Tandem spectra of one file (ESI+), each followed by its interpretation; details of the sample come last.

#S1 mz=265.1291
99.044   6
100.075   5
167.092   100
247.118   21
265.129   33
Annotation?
Likely formula C12H16N4O3 ([M+H]+, ion C12H17N4O3+). Estimated probability 0.74. It comes off at 1.0 min.
Peak formulas, by exact mass: 265.129: C12H17N4O3+ precursor; 247.118: C12H15N4O2+ loss of H2O; 167.092: C7H11N4O+ loss of C5H6O2; 100.075: C5H10NO+; 99.044: C5H7O2+

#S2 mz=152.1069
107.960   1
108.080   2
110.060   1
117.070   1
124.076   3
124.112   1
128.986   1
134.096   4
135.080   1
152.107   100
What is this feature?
Ion formula C9H14NO+; adduct and structure open. Estimated probability 1.00. It comes off at 1.1 min.
Structure candidates for C9H15NO2 [M+H-H2O]+, most likely first: 2-(2,3,5,6,7,8-hexahydro-1H-pyrrolizin-1-yl)acetic acid, O=C(O)CC1CCN2CCCC12, p=0.16; other, p=0.84
Peak formulas, by exact mass: 152.107: C9H14NO+ precursor; 135.080: C9H11O+ loss of NH3; 134.096: C9H12N+ loss of H2O; 124.112: C8H14N+ loss of CO; 124.076: C7H10NO+ loss of C2H4; 117.070: C9H9+ loss of H2O + NH3; 110.060: C6H8NO+ loss of C3H6; 108.080: C7H10N+ loss of C2H4O

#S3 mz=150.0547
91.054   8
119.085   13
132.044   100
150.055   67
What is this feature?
No annotation. It comes off at 1.2 min.

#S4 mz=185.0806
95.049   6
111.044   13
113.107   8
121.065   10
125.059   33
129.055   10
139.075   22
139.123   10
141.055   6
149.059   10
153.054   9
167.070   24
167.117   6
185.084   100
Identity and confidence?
Not annotated. It comes off at 2.3 min.

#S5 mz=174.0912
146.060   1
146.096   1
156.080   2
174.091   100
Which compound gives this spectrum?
Likely formula C11H11NO ([M+H]+, ion C11H12NO+). Estimated probability 0.93. It comes off at 2.4 min.
Peak formulas, by exact mass: 174.091: C11H12NO+ precursor; 156.080: C11H10N+ loss of H2O; 146.096: C10H12N+ loss of CO; 146.060: C9H8NO+ loss of C2H4

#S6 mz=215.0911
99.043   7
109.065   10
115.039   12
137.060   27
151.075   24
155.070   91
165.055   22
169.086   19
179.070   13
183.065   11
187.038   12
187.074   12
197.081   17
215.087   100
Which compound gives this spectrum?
Likely formula C10H14O5 ([M+H]+, ion C10H15O5+). Estimated probability 0.82. It comes off at 2.7 min.
Peak formulas, by exact mass: 197.081: C10H13O4+ loss of H2O; 183.065: C9H11O4+ loss of CH4O; 179.070: C10H11O3+ loss of 2 H2O; 169.086: C9H13O3+ loss of CH2O2; 165.055: C9H9O3+ loss of CH6O2; 155.070: C8H11O3+ loss of C2H4O2; 151.075: C9H11O2+ loss of CH2O2 + H2O; 137.060: C8H9O2+ loss of C2H6O3; 115.039: C5H7O3+; 109.065: C7H9O+; 99.043: C5H7O2+

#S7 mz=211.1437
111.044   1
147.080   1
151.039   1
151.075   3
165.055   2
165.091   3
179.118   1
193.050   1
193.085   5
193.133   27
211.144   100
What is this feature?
Ion formula C11H19N2O2+; adduct and structure open. Estimated probability 0.99. It comes off at 2.7 min.
Peak formulas, by exact mass: 211.144: C11H19N2O2+ precursor; 193.133: C11H17N2O+ loss of H2O; 179.118: C10H15N2O+ loss of CH4O; 165.091: C10H13O2+ loss of CH6N2; 151.075: C9H11O2+ loss of C2H8N2; 147.080: C10H11O+ loss of CH8N2O; 111.044: C6H7O2+

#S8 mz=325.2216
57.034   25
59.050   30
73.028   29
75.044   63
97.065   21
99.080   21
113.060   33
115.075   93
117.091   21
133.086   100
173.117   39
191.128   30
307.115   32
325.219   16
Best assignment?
Likely formula C15H32O7 ([M+H]+, ion C15H33O7+). Estimated probability 0.94. It comes off at 3.9 min.
Structure candidates for C15H32O7 [M+H]+, most likely first: CC(O)COCC(COCC(C)OCC(C)O)OCC(C)O, p=0.12; CC(O)COC(C)COCC(O)COC(C)COC(C)CO, p=0.05; other, p=0.83
Peak formulas, by exact mass: 325.219: C15H33O7+ precursor; 191.128: C9H19O4+; 173.117: C9H17O3+; 133.086: C6H13O3+; 117.091: C6H13O2+; 115.075: C6H11O2+; 113.060: C6H9O2+; 99.080: C6H11O+; 97.065: C6H9O+; 75.044: C3H7O2+; 73.028: C3H5O2+; 59.050: C3H7O+

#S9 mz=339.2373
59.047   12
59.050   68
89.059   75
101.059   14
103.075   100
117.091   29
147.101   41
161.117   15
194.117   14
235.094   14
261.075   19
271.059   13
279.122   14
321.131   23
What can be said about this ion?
Likely formula C16H34O7 ([M+H]+, ion C16H35O7+). Likely class: Organooxygen compounds. Estimated probability 0.93. It comes off at 4.6 min.
Peak formulas, by exact mass: 161.117: C8H17O3+; 147.101: C7H15O3+; 117.091: C6H13O2+; 103.075: C5H11O2+; 101.059: C5H9O2+; 89.059: C4H9O2+; 59.050: C3H7O+

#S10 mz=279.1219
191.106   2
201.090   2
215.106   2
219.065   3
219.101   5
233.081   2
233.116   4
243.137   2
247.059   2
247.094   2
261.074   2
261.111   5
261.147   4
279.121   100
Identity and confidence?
Level 4: C15H18O5 | [M+H]+. It comes off at 4.7 min.
Peak formulas, by exact mass: 279.121: C15H19O5+ precursor; 261.111: C15H17O4+ loss of H2O; 233.116: C14H17O3+ loss of CH2O2; 233.081: C13H13O4+ loss of C2H6O; 219.101: C13H15O3+ loss of C2H4O2; 219.065: C12H11O4+ loss of C3H8O; 215.106: C14H15O2+ loss of CH2O2 + H2O; 201.090: C13H13O2+ loss of C2H6O3; 191.106: C12H15O2+ loss of C3H4O3

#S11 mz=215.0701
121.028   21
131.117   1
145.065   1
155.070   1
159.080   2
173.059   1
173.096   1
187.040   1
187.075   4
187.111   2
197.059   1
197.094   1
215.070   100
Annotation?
Ion formula C13H11O3+; adduct and structure open. Estimated probability 1.00. It comes off at 4.8 min.
Peak formulas, by exact mass: 215.070: C13H11O3+ precursor; 197.059: C13H9O2+ loss of H2O; 187.075: C12H11O2+ loss of CO; 173.059: C11H9O2+ loss of C2H2O; 159.080: C11H11O+ loss of C2O2; 145.065: C10H9O+ loss of C3H2O2; 121.028: C7H5O2+ loss of C6H6O

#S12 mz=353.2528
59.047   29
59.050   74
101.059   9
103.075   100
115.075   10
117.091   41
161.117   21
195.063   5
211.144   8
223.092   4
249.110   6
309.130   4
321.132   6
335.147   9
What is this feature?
Likely formula C17H36O7 ([M+H]+, ion C17H37O7+). Likely class: Organooxygen compounds. Estimated probability 0.98. It comes off at 5.1 min.
Structure candidates for C17H36O7 [M+H]+, most likely first: CC(O)COC(C)COC(C)COC(C)COC(C)COC(C)O, p=0.09; CC(O)COC(C)COC(C)COC(C)COC(C)COCCO (in silico), p=0.03; other, p=0.88
Peak formulas, by exact mass: 161.117: C8H17O3+; 117.091: C6H13O2+; 115.075: C6H11O2+; 103.075: C5H11O2+; 101.059: C5H9O2+; 59.050: C3H7O+

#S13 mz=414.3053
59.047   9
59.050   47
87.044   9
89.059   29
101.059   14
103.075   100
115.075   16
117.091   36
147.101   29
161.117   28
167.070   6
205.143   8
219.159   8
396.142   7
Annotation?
Likely formula C19H40O8 ([M+NH4]+, ion C19H44NO8+). Likely class: Organooxygen compounds. Estimated probability 0.96. It comes off at 5.3 min.
Peak formulas, by exact mass: 219.159: C11H23O4+; 205.143: C10H21O4+; 167.070: C9H11O3+; 161.117: C8H17O3+; 147.101: C7H15O3+; 117.091: C6H13O2+; 115.075: C6H11O2+; 103.075: C5H11O2+; 101.059: C5H9O2+; 89.059: C4H9O2+; 87.044: C4H7O2+; 59.050: C3H7O+

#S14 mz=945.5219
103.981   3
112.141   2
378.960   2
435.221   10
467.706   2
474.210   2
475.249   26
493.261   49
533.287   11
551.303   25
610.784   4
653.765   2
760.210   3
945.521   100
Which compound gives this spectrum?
No annotation. It comes off at 5.3 min.

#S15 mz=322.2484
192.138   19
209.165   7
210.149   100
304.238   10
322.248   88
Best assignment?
Likely formula C18H31N3O2 ([M+H]+, ion C18H32N3O2+). Estimated probability 0.76. It comes off at 5.5 min.
Peak formulas, by exact mass: 322.248: C18H32N3O2+ precursor; 304.238: C18H30N3O+ loss of H2O; 210.149: C12H20NO2+; 209.165: C12H21N2O+; 192.138: C12H18NO+

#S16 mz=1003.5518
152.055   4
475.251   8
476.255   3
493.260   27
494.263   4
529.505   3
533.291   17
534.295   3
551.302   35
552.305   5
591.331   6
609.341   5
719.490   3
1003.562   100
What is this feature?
No confident match or formula. It comes off at 5.7 min.

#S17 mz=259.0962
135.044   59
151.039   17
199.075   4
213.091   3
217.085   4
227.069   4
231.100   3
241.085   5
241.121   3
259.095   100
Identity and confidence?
Ion formula C15H15O4+; adduct and structure open. Estimated probability 1.00. It comes off at 5.8 min.
Peak formulas, by exact mass: 259.095: C15H15O4+ precursor; 241.085: C15H13O3+ loss of H2O; 231.100: C14H15O3+ loss of CO; 227.069: C14H11O3+ loss of CH4O; 217.085: C13H13O3+ loss of C2H2O; 213.091: C14H13O2+ loss of CH2O2; 199.075: C13H11O2+ loss of C2H4O2; 151.039: C8H7O3+; 135.044: C8H7O2+

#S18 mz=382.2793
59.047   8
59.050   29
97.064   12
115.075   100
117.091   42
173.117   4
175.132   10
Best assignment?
Likely formula C18H36O7 ([M+NH4]+, ion C18H40NO7+). Likely class: Organooxygen compounds. Estimated probability 0.95. It comes off at 5.9 min.
Structure candidates for C18H36O7 [M+NH4]+, most likely first: CC(O)COC(C)COC(C)COC(C)COC(C)COCC1CO1 (in silico), p=0.07; CC(O)COC(C)COCC(C)OCC(C)OCC1COC(C)(C)O1, p=0.04; CC(=O)COCC(C)OCC(C)OCC(C)OCC(C)OCC(C)O (in silico), p=0.03; other, p=0.86
Peak formulas, by exact mass: 175.132: C9H19O3+; 173.117: C9H17O3+; 117.091: C6H13O2+; 115.075: C6H11O2+; 97.064: C6H9O+; 59.050: C3H7O+

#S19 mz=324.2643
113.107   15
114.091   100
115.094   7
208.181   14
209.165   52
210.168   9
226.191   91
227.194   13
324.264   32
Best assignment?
Likely formula C18H33N3O2 ([M+H]+, ion C18H34N3O2+). Estimated probability 0.76. It comes off at 6.1 min.
Structure candidates for C18H33N3O2 [M+H]+, most likely first: CCCCCC(=O)NCCCCCC(=O)NCCCCCC#N (in silico), p=0.10; other, p=0.90
Peak formulas, by exact mass: 324.264: C18H34N3O2+ precursor; 226.191: C12H24N3O+ loss of C6H10O; 209.165: C12H21N2O+; 208.181: C12H22N3+; 114.091: C6H12NO+; 113.107: C6H13N2+

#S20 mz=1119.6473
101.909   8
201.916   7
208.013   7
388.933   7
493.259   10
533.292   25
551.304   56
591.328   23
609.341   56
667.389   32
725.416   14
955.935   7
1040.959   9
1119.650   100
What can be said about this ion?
No annotation. It comes off at 6.6 min.

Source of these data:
Source given for the study: environmental samples
Instrument: LTQ Orbitrap Elite
Preparation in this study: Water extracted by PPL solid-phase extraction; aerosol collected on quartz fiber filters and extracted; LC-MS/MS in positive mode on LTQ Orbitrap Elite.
Run details: setting: coastal air; material: aerosol; latitude and longitude as deposited: 32.54 N, 117.12 W; site: Border Field; method: LC-MS/MS positive mode, LTQ Orbitrap Elite
Project: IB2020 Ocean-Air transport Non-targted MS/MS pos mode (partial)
